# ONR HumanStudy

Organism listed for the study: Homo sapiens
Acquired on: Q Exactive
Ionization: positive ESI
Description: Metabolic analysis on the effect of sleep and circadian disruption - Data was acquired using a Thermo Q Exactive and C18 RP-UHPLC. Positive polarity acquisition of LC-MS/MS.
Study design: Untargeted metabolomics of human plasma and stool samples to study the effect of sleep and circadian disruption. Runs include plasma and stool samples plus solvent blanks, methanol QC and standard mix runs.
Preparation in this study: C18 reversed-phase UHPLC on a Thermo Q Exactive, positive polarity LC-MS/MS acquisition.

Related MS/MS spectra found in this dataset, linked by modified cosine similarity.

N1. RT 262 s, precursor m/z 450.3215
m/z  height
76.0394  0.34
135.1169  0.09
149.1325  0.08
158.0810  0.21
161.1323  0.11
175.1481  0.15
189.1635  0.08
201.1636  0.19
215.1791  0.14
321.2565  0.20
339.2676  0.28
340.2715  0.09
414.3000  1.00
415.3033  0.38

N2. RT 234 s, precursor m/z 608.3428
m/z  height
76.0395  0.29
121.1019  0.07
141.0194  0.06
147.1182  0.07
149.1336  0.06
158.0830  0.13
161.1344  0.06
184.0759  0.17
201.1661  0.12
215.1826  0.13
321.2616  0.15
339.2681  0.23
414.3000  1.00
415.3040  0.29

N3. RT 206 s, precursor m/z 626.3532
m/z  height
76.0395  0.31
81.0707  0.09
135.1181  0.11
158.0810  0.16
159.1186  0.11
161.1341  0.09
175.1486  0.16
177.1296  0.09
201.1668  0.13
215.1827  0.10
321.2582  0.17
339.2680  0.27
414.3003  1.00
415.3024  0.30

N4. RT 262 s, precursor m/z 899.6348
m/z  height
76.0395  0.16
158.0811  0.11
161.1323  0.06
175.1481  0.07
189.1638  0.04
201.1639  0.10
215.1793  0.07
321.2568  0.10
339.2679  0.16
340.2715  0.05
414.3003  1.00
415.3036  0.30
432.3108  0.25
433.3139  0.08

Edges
N1 to N3: +176.0317, +C6H8O6
N1 to N2: +158.0212, +C6H6O5
N2 to N4: +291.2921, +C20H37N

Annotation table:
N1: Neutral formula C26H43NO5 ([M+H]+); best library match Glycoursodeoxycholic acid, SMILES CC(CCC(=O)NCC(=O)O)C1CCC2C3C(O)CC4CC(O)CCC4(C)C3CCC12C.
N3: Ion C32H52NO11+, likely [M+H]+ of C32H51NO11; structure open.
N2: Best ion formula, uncertain: C32H50NO10+.
N4: Ion formula C52H87N2O10+; adduct and structure open.
